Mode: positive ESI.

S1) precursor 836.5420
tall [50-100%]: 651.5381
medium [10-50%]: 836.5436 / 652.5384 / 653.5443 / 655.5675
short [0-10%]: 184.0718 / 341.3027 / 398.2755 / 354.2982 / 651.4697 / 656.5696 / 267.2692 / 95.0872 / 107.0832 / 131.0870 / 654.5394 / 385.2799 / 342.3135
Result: PS 40:6, C46H78NO10P, [M+H]+; phosphatidylserine by its class-specific fragments. Retention 9.0 min.
Peaks:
  341.3027 C21H41O3+
  354.2982 C21H40NO3+
  651.4697 C38H68O6P+
  652.5384 C39H75NO4P+
  655.5675 C43H75O4+
  836.5436 C46H79NO10P+ precursor

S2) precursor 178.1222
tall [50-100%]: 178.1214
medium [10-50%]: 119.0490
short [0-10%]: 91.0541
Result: Composition C11H16NO+; not identified further. (p = 1.00). Retention 8.8 min.
Peaks:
  91.0541 C7H7+ loss of C4H9NO
  119.0490 C8H7O+ loss of C3H9N
  178.1214 C11H16NO+ precursor

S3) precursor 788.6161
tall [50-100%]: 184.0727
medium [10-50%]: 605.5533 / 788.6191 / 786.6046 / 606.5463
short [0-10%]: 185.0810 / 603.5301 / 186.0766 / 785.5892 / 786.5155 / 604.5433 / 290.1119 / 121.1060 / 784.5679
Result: phosphatidylcholine; PC 36:1; C44H86NO8P; [M+H]+. Retention 9.2 min.
Peaks:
  184.0727 C5H15NO4P+
  185.0810 C9H13O4+
  603.5301 C39H71O4+
  605.5533 C42H71NO+•
  606.5463 C38H72NO4+
  788.6191 C44H87NO8P+ precursor

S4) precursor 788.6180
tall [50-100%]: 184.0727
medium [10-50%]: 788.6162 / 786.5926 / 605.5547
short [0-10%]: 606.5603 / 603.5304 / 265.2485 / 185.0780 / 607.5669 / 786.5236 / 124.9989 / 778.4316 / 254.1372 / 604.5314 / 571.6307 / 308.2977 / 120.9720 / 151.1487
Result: Fragments are those of a phosphatidylcholine. Mass fits PC 36:1, C44H86NO8P, as [M+H]+. Retention 9.2 min.
Peaks:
  184.0727 C5H15NO4P+
  603.5304 C39H71O4+
  605.5547 C42H71NO+•
  788.6162 C44H87NO8P+ precursor

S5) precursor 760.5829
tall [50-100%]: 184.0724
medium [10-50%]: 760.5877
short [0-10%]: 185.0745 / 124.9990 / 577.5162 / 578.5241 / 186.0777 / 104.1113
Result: phosphatidylcholine; PC 34:1; C42H82NO8P; [M+H]+. Retention 8.8 min.
Peaks:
  124.9990 C2H6O4P+
  184.0724 C5H15NO4P+
  577.5162 C37H69O4+
  760.5877 C42H83NO8P+ precursor

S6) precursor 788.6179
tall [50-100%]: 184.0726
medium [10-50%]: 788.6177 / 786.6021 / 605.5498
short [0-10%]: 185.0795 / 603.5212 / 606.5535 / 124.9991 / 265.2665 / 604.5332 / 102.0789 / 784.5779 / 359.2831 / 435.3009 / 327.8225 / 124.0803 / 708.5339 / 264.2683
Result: phosphatidylcholine; PC 36:1; C44H86NO8P; [M+H]+. Retention 9.2 min.
Peaks:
  124.9991 C2H6O4P+
  184.0726 C5H15NO4P+
  185.0795 C9H13O4+
  605.5498 C39H73O4+
  788.6177 C44H87NO8P+ precursor

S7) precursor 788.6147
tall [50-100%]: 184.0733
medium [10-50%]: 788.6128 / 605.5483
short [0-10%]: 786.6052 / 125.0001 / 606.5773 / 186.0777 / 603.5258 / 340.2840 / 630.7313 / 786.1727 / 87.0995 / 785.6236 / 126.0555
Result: Lipid: PC 36:1 (C44H86NO8P, [M+H]+). Retention 9.3 min.
Peaks:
  125.0001 C2H6O4P+
  184.0733 C5H15NO4P+
  605.5483 C39H73O4+
  606.5773 C39H76NO3+
  788.6128 C44H87NO8P+ precursor

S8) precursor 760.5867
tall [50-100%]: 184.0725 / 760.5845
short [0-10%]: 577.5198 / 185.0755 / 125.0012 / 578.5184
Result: phosphatidylcholine; PC 34:1; C42H82NO8P; [M+H]+. Retention 9.3 min.
Peaks:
  184.0725 C5H15NO4P+
  760.5845 C42H83NO8P+ precursor

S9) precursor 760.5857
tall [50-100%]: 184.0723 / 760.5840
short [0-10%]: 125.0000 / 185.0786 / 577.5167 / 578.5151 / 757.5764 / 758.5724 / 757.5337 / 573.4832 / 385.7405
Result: PC 34:1, C42H82NO8P, [M+H]+; phosphatidylcholine by its class-specific fragments. Retention 8.8 min.
Peaks:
  125.0000 C2H6O4P+
  184.0723 C5H15NO4P+
  577.5167 C37H69O4+
  760.5840 C42H83NO8P+ precursor

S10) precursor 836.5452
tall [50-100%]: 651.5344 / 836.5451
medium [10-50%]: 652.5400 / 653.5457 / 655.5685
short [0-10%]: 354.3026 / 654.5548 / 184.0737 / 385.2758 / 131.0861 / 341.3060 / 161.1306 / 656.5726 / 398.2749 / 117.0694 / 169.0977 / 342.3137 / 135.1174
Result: [M+H]+ of PS 40:6, C46H78NO10P (rule-based lipid annotation). Only the total of carbons and double bonds is known. Retention 9.0 min.
Peaks:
  131.0861 C10H11+
  655.5685 C43H75O4+
  836.5451 C46H79NO10P+ precursor

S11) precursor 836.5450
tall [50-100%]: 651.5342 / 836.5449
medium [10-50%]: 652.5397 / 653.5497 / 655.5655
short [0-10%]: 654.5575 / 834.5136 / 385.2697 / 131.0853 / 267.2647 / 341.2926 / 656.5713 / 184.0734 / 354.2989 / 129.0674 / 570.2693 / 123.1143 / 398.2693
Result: Lipid: PS 40:6 (C46H78NO10P, [M+H]+). Retention 9.1 min.
Peaks:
  131.0853 C10H11+
  653.5497 C43H73O4+
  655.5655 C43H75O4+
  836.5449 C46H79NO10P+ precursor

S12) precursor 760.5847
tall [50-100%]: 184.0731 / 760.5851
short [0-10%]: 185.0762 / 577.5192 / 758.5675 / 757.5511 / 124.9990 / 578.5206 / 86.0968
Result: PC 34:1, C42H82NO8P, [M+H]+; phosphatidylcholine by its class-specific fragments. Retention 9.3 min.
Peaks:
  184.0731 C5H15NO4P+
  577.5192 C37H69O4+
  760.5851 C42H83NO8P+ precursor

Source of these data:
Mass spectrometer: maXis
Sample metadata: run type: blank
Title: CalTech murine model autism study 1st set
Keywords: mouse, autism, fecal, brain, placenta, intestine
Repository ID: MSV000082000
